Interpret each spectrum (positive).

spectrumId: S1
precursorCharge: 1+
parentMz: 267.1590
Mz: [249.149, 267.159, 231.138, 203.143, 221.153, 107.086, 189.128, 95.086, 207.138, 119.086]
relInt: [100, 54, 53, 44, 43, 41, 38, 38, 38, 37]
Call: Assigned ions: 249.149 C15H21O3+, 231.138 C15H19O2+, 203.143 C14H19O+. Ion formula C15H23O4+; adduct and structure open. Estimated probability 1.00. Observed at 7.2 min.

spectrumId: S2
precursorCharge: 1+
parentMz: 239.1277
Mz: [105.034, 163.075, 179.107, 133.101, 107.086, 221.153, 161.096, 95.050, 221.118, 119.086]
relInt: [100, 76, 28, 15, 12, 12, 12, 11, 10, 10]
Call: Likely formula C13H18O4 ([M+H]+, ion C13H19O4+). Estimated probability 0.98. Observed at 7.2 min.

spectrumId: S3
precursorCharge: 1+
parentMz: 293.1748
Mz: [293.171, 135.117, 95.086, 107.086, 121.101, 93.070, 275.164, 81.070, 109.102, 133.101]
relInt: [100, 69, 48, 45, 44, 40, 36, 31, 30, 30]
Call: Unknown. Observed at 7.2 min.

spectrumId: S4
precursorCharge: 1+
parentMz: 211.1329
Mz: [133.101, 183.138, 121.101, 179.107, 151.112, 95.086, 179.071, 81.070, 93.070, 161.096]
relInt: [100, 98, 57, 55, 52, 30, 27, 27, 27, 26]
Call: Peaks explained: 183.138 C11H19O2+, 179.107 C11H15O2+. Ion formula C12H19O3+; adduct and structure open. Estimated probability 1.00. Observed at 7.2 min.

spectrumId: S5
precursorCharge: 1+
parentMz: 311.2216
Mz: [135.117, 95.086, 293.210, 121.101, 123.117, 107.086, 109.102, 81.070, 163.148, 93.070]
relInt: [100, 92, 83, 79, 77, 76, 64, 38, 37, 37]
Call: Ion formula C18H31O4+; adduct and structure open. Estimated probability 0.99. Observed at 7.3 min.

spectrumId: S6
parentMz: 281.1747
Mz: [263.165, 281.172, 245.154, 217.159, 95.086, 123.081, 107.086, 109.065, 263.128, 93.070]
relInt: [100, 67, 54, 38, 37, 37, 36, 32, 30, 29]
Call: Not annotated. Observed at 7.3 min.

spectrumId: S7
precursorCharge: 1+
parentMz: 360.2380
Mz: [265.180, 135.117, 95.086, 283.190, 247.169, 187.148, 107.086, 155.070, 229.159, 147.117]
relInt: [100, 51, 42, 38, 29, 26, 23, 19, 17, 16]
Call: Fragments: 265.180 C16H25O3+, 135.117 C10H15+, 95.086 C7H11+. Likely formula C18H30O6 ([M+NH4]+, ion C18H34NO6+). Estimated probability 0.99. Observed at 7.3 min.

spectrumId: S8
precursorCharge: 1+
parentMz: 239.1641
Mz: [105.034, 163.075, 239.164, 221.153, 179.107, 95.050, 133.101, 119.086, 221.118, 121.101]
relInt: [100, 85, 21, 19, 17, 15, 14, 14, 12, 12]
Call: Assigned ions: 221.153 C14H21O2+, 179.107 C11H15O2+, 105.034 C7H5O+, 95.050 C6H7O+. Ion formula C14H23O3+; adduct and structure open. Estimated probability 1.00. Observed at 7.3 min.

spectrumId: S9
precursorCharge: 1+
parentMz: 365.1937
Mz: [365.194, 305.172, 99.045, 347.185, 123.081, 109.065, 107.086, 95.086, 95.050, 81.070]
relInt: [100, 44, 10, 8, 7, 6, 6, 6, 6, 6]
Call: Likely formula C18H30O6 ([M+Na]+, ion C18H30NaO6+). Estimated probability 0.97. Observed at 7.3 min.

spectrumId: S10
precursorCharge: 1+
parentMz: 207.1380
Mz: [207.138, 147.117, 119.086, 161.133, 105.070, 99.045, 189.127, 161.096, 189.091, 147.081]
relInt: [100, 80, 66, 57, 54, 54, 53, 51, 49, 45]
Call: Main product ions: 189.127 C13H17O+, 161.133 C12H17+, 147.117 C11H15+, 119.086 C9H11+, 105.070 C8H9+, 99.045 C5H7O2+. Ion formula C13H19O2+; adduct and structure open. Estimated probability 1.00. Observed at 7.3 min.

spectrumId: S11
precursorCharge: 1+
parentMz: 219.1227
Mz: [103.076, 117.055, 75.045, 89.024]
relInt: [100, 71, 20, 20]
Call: Main product ions: 117.055 C5H9O3+, 103.076 C5H11O2+. Likely formula C10H18O5 ([M+H]+, ion C10H19O5+). Estimated probability 0.96. Observed at 7.3 min.
Chance of each structure for C10H18O5 [M+H]+: diethyl 2-ethoxy-2-methylpropanedioate, CCOC(=O)C(C)(OCC)C(=O)OCC (0.08); ethyl 4,4-diethoxy-2-oxobutanoate, CCOC(=O)C(=O)CC(OCC)OCC (0.07); ethyl 4,4-diethoxy-3-oxobutanoate, CCOC(=O)CC(=O)C(OCC)OCC (0.04); not listed (0.81)

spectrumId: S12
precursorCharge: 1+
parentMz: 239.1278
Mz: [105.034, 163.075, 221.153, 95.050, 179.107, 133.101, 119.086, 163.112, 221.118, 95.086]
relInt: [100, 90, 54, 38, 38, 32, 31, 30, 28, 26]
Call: Ion formula C13H19O4+; adduct and structure open. Estimated probability 0.99. Observed at 7.3 min.

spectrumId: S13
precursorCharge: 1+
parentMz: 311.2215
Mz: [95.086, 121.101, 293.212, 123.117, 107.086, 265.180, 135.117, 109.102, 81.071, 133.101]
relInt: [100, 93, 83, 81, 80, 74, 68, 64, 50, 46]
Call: Likely formula C18H30O4 ([M+H]+, ion C18H31O4+). Estimated probability 0.72. Observed at 7.4 min.

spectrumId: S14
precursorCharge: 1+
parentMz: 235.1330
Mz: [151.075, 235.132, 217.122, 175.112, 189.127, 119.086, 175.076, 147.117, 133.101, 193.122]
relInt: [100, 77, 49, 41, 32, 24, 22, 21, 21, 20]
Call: Ion formula C14H19O3+; adduct and structure open. Estimated probability 1.00. Observed at 7.4 min.

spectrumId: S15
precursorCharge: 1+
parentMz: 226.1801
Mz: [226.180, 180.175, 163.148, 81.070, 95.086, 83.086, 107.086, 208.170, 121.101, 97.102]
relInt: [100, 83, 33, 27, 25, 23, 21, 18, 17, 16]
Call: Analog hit: Brassylic acid | O=C(O)CCCCCCCCCCCC(=O)O | [M+H-H2O]+ | delta -0.9840 | +HN -O. That gives C13H24NO2+. The scaffold is a hypothesis. Observed at 7.4 min.

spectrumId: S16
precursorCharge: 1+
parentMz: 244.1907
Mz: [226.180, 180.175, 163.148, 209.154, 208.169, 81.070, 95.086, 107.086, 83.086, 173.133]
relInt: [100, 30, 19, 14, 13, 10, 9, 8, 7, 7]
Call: Ion formula C13H26NO3+; adduct and structure open. Class: Fatty Acyls. Estimated probability 1.00. Observed at 7.4 min.

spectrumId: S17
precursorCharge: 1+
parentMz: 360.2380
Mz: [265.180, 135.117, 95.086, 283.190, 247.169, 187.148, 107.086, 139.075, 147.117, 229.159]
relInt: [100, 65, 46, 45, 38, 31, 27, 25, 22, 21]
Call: Likely formula C18H30O6 ([M+NH4]+, ion C18H34NO6+). Estimated probability 0.99. Observed at 7.4 min.

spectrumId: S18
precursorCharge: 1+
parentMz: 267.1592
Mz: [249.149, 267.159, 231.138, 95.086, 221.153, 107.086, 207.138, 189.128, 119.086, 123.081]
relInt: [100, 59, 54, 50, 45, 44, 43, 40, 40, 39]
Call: Fragments: 249.149 C15H21O3+, 231.138 C15H19O2+, 221.153 C14H21O2+, 207.138 C13H19O2+, 107.086 C8H11+, 95.086 C7H11+. Ion formula C15H23O4+; adduct and structure open. Estimated probability 1.00. Observed at 7.4 min.

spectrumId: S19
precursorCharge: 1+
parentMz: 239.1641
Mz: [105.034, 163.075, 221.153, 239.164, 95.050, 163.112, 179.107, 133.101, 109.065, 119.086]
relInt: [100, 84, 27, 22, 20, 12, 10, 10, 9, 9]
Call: Assigned ions: 221.153 C14H21O2+, 105.034 C7H5O+. Ion formula C14H23O3+; adduct and structure open. Estimated probability 0.96. Observed at 7.4 min.

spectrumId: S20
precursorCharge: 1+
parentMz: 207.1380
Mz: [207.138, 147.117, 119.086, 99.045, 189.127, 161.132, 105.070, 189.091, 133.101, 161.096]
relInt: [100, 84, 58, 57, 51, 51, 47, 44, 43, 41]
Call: Ion formula C13H19O2+; adduct and structure open. Estimated probability 1.00. Observed at 7.4 min.

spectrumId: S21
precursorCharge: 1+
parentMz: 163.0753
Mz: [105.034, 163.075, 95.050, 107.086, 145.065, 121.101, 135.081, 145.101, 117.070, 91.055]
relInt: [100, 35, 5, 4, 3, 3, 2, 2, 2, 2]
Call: Fragment formulas: 107.086 C8H11+, 105.034 C7H5O+, 95.050 C6H7O+. Ion formula C10H11O2+; adduct and structure open. Estimated probability 1.00. Observed at 7.4 min.

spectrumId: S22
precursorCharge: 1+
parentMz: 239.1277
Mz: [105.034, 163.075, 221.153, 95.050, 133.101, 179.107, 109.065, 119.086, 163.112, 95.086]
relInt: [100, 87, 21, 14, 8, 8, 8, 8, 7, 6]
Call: Assigned ions: 163.075 C10H11O2+, 105.034 C7H5O+. Ion formula C13H19O4+; adduct and structure open. Estimated probability 1.00. Observed at 7.4 min.

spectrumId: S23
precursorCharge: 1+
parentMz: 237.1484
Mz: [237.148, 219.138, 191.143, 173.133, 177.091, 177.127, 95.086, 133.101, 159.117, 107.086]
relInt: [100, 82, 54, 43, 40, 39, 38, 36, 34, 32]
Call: Likely formula C14H20O3 ([M+H]+, ion C14H21O3+). Estimated probability 0.88. Observed at 7.4 min.

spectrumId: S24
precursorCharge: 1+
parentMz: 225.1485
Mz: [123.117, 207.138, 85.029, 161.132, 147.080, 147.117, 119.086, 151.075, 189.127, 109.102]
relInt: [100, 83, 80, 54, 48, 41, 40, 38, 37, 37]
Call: Likely formula C13H20O3 ([M+H]+, ion C13H21O3+). Estimated probability 0.90. Observed at 7.4 min.

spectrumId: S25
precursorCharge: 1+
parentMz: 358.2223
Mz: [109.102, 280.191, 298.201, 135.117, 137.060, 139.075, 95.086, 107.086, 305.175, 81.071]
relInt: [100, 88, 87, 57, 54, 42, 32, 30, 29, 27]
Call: Main product ions: 298.201 C16H28NO4+, 280.191 C16H26NO3+, 135.117 C10H15+, 109.102 C8H13+. Ion formula C18H32NO6+; adduct and structure open. Estimated probability 0.97. Observed at 7.4 min.

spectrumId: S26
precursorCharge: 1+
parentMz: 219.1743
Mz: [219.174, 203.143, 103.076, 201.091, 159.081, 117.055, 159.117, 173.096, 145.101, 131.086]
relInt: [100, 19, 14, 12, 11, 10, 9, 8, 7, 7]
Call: Fragment formulas: 203.143 C14H19O+, 159.117 C12H15+. Ion formula C15H23O+; adduct and structure open. Estimated probability 1.00. Observed at 7.5 min.

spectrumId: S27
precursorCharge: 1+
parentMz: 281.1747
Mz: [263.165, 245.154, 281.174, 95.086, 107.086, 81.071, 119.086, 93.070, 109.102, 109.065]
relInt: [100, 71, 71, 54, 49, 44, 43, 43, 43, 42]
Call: Ion formula C16H25O4+; adduct and structure open. Estimated probability 1.00. Observed at 7.5 min.

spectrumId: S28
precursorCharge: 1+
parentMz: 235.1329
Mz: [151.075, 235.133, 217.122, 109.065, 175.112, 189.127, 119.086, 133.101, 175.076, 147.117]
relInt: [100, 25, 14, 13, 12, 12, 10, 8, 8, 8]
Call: Main product ions: 217.122 C14H17O2+, 189.127 C13H17O+, 175.112 C12H15O+, 151.075 C9H11O2+, 119.086 C9H11+, 109.065 C7H9O+. Ion formula C14H19O3+; adduct and structure open. Estimated probability 1.00. Observed at 7.5 min.

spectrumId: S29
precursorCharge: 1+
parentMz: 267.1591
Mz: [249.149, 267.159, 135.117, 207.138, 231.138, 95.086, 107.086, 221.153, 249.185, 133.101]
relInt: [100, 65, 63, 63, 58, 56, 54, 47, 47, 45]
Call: Main product ions: 249.149 C15H21O3+, 135.117 C10H15+. Ion formula C15H23O4+; adduct and structure open. Estimated probability 1.00. Observed at 7.5 min.

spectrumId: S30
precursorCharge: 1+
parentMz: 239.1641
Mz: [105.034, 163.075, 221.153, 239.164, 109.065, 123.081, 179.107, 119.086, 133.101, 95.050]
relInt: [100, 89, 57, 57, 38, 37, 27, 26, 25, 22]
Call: Ion formula C14H23O3+; adduct and structure open. Estimated probability 0.96. Observed at 7.5 min.

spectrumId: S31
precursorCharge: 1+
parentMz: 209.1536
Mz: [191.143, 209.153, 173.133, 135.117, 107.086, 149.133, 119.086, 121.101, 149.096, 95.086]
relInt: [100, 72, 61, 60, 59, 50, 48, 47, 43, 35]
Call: Assigned ions: 191.143 C13H19O+, 173.133 C13H17+, 135.117 C10H15+, 107.086 C8H11+. Ion formula C13H21O2+; adduct and structure open. Estimated probability 1.00. Observed at 7.5 min.

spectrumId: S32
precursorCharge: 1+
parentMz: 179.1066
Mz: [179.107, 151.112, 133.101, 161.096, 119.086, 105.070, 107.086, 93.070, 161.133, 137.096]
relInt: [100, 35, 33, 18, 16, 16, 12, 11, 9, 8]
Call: Main product ions: 161.096 C11H13O+, 151.112 C10H15O+, 119.086 C9H11+, 107.086 C8H11+, 105.070 C8H9+, 93.070 C7H9+. Ion formula C11H15O2+; adduct and structure open. May be an in-source fragment. Estimated probability 1.00. May be an in-source fragment of S30. Observed at 7.5 min.

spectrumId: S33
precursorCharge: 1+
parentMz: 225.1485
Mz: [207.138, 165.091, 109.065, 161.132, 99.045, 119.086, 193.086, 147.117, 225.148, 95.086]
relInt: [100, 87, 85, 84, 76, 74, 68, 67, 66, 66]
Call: Likely formula C13H20O3 ([M+H]+, ion C13H21O3+). Estimated probability 0.77. Observed at 7.5 min.

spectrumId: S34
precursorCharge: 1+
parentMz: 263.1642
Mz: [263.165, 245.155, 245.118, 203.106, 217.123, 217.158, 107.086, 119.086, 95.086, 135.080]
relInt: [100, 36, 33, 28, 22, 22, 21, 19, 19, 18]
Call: Ion formula C16H23O3+; adduct and structure open. Estimated probability 1.00. Observed at 7.6 min.

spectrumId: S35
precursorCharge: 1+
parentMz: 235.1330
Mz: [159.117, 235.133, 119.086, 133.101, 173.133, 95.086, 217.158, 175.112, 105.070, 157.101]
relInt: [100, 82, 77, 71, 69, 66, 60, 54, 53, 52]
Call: Ion formula C14H19O3+; adduct and structure open. Estimated probability 1.00. Observed at 7.6 min.

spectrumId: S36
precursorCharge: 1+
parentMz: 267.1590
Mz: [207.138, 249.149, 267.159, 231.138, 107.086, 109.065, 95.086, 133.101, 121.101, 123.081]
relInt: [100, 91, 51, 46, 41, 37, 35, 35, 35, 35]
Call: Fragments: 249.149 C15H21O3+, 231.138 C15H19O2+, 207.138 C13H19O2+. Ion formula C15H23O4+; adduct and structure open. Estimated probability 1.00. Observed at 7.6 min.

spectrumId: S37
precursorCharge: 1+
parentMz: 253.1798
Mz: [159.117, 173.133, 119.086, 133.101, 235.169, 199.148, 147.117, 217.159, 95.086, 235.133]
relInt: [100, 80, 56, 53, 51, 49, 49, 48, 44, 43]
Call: Assigned ions: 173.133 C13H17+, 159.117 C12H15+. Likely formula C15H24O3 ([M+H]+, ion C15H25O3+). Estimated probability 0.84. Observed at 7.6 min.

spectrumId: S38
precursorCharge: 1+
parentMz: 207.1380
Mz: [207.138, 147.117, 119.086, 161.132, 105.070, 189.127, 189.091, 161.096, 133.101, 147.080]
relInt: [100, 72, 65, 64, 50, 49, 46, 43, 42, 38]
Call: Fragments: 161.132 C12H17+, 147.117 C11H15+, 119.086 C9H11+, 105.070 C8H9+. Ion formula C13H19O2+; adduct and structure open. Estimated probability 1.00. Observed at 7.6 min.

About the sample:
Source given for the study: Lingulodinium
Instrument: Q Exactive
This injection: setting: coastal pier, red tide bloom; material: sea spray aerosol (PPL extracted); method: positive mode
Title: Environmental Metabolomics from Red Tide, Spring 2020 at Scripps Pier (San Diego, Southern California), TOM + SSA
